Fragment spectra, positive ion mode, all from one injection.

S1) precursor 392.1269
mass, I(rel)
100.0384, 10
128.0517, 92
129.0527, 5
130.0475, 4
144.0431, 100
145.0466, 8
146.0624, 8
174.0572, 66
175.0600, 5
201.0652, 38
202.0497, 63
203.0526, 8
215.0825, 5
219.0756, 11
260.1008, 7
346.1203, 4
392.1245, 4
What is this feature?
Likely formula C18H21N3O5S ([M+H]+, ion C18H22N3O5S+). Likely class: Carboxylic acids and derivatives. Observed at 3.6 min.
Structure candidates for C18H21N3O5S [M+H]+, most likely first: CC1(C)SC(CNC(=O)c2c(-c3ccccc3)noc2CO)NC1C(=O)O (in silico), p=21%; not listed, p=79%

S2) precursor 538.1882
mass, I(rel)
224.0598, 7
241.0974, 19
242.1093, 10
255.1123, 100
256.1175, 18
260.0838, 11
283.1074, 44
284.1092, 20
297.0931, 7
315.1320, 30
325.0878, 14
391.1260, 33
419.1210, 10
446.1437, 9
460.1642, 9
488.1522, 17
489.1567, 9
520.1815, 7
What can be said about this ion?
Fragments: 489.1567 C24H19F2N8O2+, 488.1522 C24H17F3N9+, 419.1210 C22H14F3N6+, 283.1074 C14H12FN6+. Best formula C25H22F3N9O2 as [M+H]+; not identified further. Observed at 5.0 min.

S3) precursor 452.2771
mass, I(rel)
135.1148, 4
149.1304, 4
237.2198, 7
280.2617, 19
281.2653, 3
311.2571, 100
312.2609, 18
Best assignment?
Peaks explained: 311.2571 C19H35O3+, 280.2617 C18H34NO+, 237.2198 C16H29O+. Lipid: LPE 16:1 (C21H42NO7P, [M+H]+). Observed at 6.0 min.

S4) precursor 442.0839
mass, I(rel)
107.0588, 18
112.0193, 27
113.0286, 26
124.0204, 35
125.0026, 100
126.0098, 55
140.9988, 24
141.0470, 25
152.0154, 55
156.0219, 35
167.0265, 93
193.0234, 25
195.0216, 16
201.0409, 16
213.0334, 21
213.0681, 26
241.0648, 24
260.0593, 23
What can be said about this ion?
Fragments: 213.0681 C9H13N2O2S+, 193.0234 C8H5N2O4+, 167.0265 C7H7N2OS+, 156.0219 C5H6N3OS+, 152.0154 C7H6NOS+, 124.0204 C6H6NS+. Likely formula C16H19N5O6S2 ([M+H]+, ion C16H20N5O6S2+). Observed at 3.0 min.

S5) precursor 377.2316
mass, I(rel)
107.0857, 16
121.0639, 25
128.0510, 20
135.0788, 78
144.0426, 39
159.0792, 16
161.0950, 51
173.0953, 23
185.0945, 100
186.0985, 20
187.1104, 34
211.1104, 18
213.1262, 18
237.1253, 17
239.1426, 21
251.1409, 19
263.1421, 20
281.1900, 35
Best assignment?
Main product ions: 185.0945 C13H13O+, 161.0950 C11H13O+, 135.0788 C9H11O+. Likely formula C22H32O5 ([M+H]+, ion C22H33O5+). Likely class: Steroids and steroid derivatives. Observed at 4.2 min.
Structure candidates for C22H32O5 [M+H]+, most likely first: CC1CC2C(C(O)CC3(C)C2CCC3(O)C(O)CO)C2(C)C=CC(=O)C=C12, p=47%; CC1CC2C(C)CCC(O)(C(=O)CO)CCC(O)C2C2(C)C=CC(=O)C=C12, p=7%; not listed, p=46%

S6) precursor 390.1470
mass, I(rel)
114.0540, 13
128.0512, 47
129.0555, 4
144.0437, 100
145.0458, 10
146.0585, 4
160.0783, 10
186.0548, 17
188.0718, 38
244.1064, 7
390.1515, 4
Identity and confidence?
Assigned ions: 188.0718 C8H14NO2S+, 144.0437 C9H6NO+, 128.0512 C6H10NS+. Likely formula C19H23N3O4S ([M+H]+, ion C19H24N3O4S+). Likely class: Carboxylic acids and derivatives. Observed at 5.1 min.
Structure candidates for C19H23N3O4S [M+H]+, most likely first: COC(=O)C1NC(CNC(=O)c2c(-c3ccccc3)noc2C)SC1(C)C (in silico), p=21%; not listed, p=79%

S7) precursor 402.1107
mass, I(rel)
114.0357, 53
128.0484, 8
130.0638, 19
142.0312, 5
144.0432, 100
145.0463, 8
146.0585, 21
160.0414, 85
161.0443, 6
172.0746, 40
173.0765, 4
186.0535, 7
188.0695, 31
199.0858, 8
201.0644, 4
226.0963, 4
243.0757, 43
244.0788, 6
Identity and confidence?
Main product ions: 160.0414 C6H10NO2S+, 144.0432 C9H6NO+. Putatively oxacillin (C19H19N3O5S, [M+H]+): Cc1onc(-c2ccccc2)c1C(=O)NC1C(=O)N2C1SC(C)(C)C2C(=O)O. Observed at 4.7 min.

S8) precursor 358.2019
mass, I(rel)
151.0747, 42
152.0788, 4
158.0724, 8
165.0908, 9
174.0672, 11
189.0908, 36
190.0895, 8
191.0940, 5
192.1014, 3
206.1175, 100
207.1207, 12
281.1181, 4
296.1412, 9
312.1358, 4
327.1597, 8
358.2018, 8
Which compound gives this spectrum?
Main product ions: 206.1175 C12H16NO2+, 189.0908 C12H13O2+, 151.0747 C9H11O2+. Neutral formula C21H27NO4 ([M+H]+); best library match Laudanosine, SMILES COc1ccc(CC2c3cc(OC)c(OC)cc3CCN2C)cc1OC. Observed at 3.4 min.

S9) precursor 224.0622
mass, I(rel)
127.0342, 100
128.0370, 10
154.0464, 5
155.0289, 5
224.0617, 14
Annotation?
Fragments: 155.0289 C8H5F2O+, 127.0342 C7H5F2+. Likely formula C10H7F2N3O ([M+H]+, ion C10H8F2N3O+). Likely class: Organooxygen compounds. Observed at 3.1 min.
Structure candidates for C10H7F2N3O [M+H]+, most likely first: 1-(2,4-difluorophenyl)-2-(1,2,4-triazol-1-yl)ethanone, O=C(Cn1cncn1)c1ccc(F)cc1F, p=46%; 1-(2,5-difluorophenyl)-2-(1,2,4-triazol-1-yl)ethanone, O=C(Cn1cncn1)c1cc(F)ccc1F, p=10%; not listed, p=44%

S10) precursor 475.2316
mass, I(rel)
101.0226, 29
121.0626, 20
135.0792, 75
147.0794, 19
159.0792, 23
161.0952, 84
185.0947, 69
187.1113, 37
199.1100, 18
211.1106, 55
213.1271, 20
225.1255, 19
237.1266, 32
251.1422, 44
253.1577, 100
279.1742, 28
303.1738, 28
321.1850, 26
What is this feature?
Fragments: 253.1577 C18H21O+, 161.0952 C11H13O+. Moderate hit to Methylprednisolone hemisuccinate, CC1CC2C(C(O)CC3(C)C2CCC3(O)C(=O)COC(=O)CCC(=O)O)C2(C)C=CC(=O)C=C12; C26H34O8 as [M+H]+. The formula is firmer than the structure. Compound class: Lipids and lipid-like molecules > Steroids and steroid derivatives. Observed at 4.9 min.

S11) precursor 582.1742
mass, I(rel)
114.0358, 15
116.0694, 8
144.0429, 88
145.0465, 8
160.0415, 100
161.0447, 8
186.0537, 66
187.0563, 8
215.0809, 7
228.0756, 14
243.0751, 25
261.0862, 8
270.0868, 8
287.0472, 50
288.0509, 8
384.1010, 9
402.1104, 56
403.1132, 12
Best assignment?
Peaks explained: 243.0751 C13H11N2O3+, 228.0756 C12H10N3O2+, 160.0415 C6H10NO2S+, 144.0429 C9H6NO+, 116.0694 C5H10NO2+, 114.0358 C5H8NS+. Likely formula C25H31N3O11S ([M+H]+, ion C25H32N3O11S+). Likely class: Carboxylic acids and derivatives. Observed at 3.9 min.
Structure candidates for C25H31N3O11S [M+H]+, most likely first: Cc1onc(-c2ccccc2)c1C(=O)NC(C(=O)OC1OC(CO)C(O)C(O)C1O)C1NC(C(=O)O)C(C)(C)S1 (in silico), p=11%; Cc1onc(-c2ccccc2)c1C(=O)NC(C(=O)O)C1NC(C(=O)OC2OC(CO)C(O)C(O)C2O)C(C)(C)S1 (in silico), p=8%; not listed, p=81%

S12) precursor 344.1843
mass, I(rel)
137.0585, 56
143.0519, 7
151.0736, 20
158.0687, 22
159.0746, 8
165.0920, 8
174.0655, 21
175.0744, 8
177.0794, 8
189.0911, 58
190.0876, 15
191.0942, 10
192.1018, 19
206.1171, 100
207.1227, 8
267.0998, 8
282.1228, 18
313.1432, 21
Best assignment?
Fragment formulas: 313.1432 C19H21O4+, 206.1171 C12H16NO2+, 192.1018 C11H14NO2+, 189.0911 C12H13O2+, 151.0736 C9H11O2+, 137.0585 C8H9O2+. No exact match. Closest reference: Laudanosine, COc1ccc(CC2c3cc(OC)c(OC)cc3CCN2C)cc1OC ([M+H]+ 358.2013), shifted by -14.0157 (-CH2). (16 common, 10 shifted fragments) Formula C20H25NO4, [M+H]+. Probably one CH2 fewer (demethylated form or lower homolog); the site is not known. The link is tentative. Observed at 3.1 min.

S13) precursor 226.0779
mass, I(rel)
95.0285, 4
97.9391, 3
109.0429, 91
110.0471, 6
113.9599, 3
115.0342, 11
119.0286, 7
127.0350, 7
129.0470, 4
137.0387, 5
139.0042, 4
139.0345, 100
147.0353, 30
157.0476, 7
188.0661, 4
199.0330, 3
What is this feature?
Main product ions: 139.0345 C8H5F2+, 127.0350 C7H5F2+, 115.0342 C6H5F2+. Likely formula C10H9F2N3O ([M+H]+, ion C10H10F2N3O+). Likely class: Benzene and substituted derivatives. Observed at 3.0 min.
Structure candidates for C10H9F2N3O [M+H]+, most likely first: 1-(2,4-difluorophenyl)-2-(1,2,4-triazol-1-yl)ethanol, OC(Cn1cncn1)c1ccc(F)cc1F, p=43%; OC(Cn1cncn1)c1c(F)cccc1F (in silico), p=5%; not listed, p=52%

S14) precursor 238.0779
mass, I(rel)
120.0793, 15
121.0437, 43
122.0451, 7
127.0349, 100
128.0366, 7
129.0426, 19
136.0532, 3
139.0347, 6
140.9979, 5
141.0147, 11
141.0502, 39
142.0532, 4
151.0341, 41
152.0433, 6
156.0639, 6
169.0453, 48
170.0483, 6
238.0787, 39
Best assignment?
Likely formula C11H9F2N3O ([M+H]+, ion C11H10F2N3O+). Likely class: Benzene and substituted derivatives. Observed at 3.0 min.
Structure candidates for C11H9F2N3O [M+H]+, most likely first: Fc1ccc(C2(Cn3cncn3)CO2)c(F)c1, p=38%; not listed, p=62%

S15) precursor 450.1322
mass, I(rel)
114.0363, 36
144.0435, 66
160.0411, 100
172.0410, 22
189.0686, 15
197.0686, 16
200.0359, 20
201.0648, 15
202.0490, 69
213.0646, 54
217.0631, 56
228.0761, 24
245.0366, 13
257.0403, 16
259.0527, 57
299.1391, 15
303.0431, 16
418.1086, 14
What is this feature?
Fragment formulas: 213.0646 C12H9N2O2+, 160.0411 C6H10NO2S+, 144.0435 C9H6NO+, 114.0363 C5H8NS+. Likely formula C20H23N3O7S ([M+H]+, ion C20H24N3O7S+). Likely class: Carboxylic acids and derivatives. Observed at 4.3 min.
Structure candidates for C20H23N3O7S [M+H]+, most likely first: COC(=O)C(NC(=O)c1c(-c2ccccc2)noc1CO)C1NC(C(=O)O)C(C)(C)S1 (in silico), p=15%; not listed, p=85%

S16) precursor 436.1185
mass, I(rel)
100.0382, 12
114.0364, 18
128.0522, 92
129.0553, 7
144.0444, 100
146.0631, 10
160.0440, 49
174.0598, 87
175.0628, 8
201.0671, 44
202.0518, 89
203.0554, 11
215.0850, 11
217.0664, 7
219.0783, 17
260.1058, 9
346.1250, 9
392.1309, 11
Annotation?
Main product ions: 202.0518 C8H12NO3S+, 201.0671 C8H13N2O2S+, 144.0444 C9H6NO+, 128.0522 C6H10NS+. Likely formula C19H21N3O7S ([M+H]+, ion C19H22N3O7S+). Likely class: Carboxylic acids and derivatives. Observed at 3.4 min.
Structure candidates for C19H21N3O7S [M+H]+, most likely first: CC1(C)SC(C(NC(=O)c2c(-c3ccccc3)noc2CO)C(=O)O)NC1C(=O)O (in silico), p=12%; CC1(C)SC(C(NC(=O)c2c(CC(=O)O)[nH]c3ccccc23)C(=O)O)NC1C(=O)O (in silico), p=7%; not listed, p=81%

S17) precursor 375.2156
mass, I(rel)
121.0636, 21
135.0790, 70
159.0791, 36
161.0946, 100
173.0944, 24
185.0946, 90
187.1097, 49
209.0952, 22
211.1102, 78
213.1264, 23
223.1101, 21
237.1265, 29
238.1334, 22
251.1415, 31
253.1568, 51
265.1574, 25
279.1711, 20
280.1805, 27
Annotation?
Fragments: 185.0946 C13H13O+, 161.0946 C11H13O+. Likely formula C22H30O5 ([M+H]+, ion C22H31O5+). Likely class: Steroids and steroid derivatives. Observed at 4.4 min.
Structure candidates for C22H30O5 [M+H]+, most likely first: methylprednisolone, CC1CC2C(C(O)CC3(C)C2CCC3(O)C(=O)CO)C2(C)C=CC(=O)C=C12, p=45%; C=C1CC2(C)C(=CC1=O)CCC1C2C(O)CC2(C)C1CCC2(O)C(=O)CO, p=10%; CC1=CC(=O)C=C2CCC3C(C(O)CC4(C)C3CCC4(O)C(=O)CO)C12C, p=7%; CC1CC2=CC(=O)C=CC2(C)C2C(O)CC3(C)C(CCC3(O)C(=O)CO)C12, p=4%; CC1=C2CCC3C(C(O)CC4(C)C3CCC4(O)C(=O)CO)C2(C)C=CC1=O, p=3%; not listed, p=31%

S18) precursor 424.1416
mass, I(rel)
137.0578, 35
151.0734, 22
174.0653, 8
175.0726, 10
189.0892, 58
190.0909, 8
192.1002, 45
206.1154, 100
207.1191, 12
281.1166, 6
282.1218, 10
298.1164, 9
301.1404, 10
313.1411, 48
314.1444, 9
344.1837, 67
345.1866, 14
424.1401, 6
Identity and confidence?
Likely formula C20H25NO7S ([M+H]+, ion C20H26NO7S+). Observed at 2.9 min.
Structure candidates for C20H25NO7S [M+H]+, most likely first: COc1cc2c(cc1OC)C(Cc1ccc(OC)c(OS(=O)(=O)O)c1)N(C)CC2 (in silico), p=7%; COc1cc2c(cc1OC)C(Cc1ccc(OS(=O)(=O)O)c(OC)c1)N(C)CC2 (in silico), p=3%; not listed, p=90%

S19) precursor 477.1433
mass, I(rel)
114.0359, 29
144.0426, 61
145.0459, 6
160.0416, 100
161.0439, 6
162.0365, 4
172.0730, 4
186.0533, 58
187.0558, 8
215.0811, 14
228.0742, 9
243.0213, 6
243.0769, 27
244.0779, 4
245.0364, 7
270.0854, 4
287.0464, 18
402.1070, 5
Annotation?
Main product ions: 287.0464 C14H11N2O3S+, 243.0769 C10H15N2O3S+, 215.0811 C12H11N2O2+, 160.0416 C6H10NO2S+, 144.0426 C9H6NO+, 114.0359 C5H8NS+. Likely formula C21H24N4O7S ([M+H]+, ion C21H25N4O7S+). Likely class: Carboxylic acids and derivatives. Observed at 3.9 min.
Structure candidates for C21H24N4O7S [M+H]+, most likely first: Cc1onc(-c2ccccc2)c1C(=O)NC(C(=O)NCC(=O)O)C1NC(C(=O)O)C(C)(C)S1 (in silico), p=21%; not listed, p=79%

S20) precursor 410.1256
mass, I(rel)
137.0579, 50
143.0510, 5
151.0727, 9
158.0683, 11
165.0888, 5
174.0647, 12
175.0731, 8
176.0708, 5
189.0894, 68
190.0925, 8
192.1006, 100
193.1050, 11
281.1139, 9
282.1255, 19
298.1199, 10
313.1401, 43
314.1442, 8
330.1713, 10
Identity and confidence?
Fragments: 313.1401 C19H21O4+, 281.1139 C18H17O3+, 192.1006 C11H14NO2+, 189.0894 C12H13O2+, 175.0731 C11H11O2+, 137.0579 C8H9O2+. Likely formula C19H23NO7S ([M+H]+, ion C19H24NO7S+). Observed at 3.1 min.
Structure candidates for C19H23NO7S [M+H]+, most likely first: COc1cc2c(cc1OC)C(Cc1ccc(OC)c(OS(=O)(=O)O)c1)NCC2 (in silico), p=14%; COc1cc2c(cc1OC)C(Cc1ccc(OS(=O)(=O)O)c(OC)c1)NCC2 (in silico), p=3%; not listed, p=83%

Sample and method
Species: Homo sapiens
Acquired on: maXis
Run details: material: plasma
Study: S aureus infection biomarkers
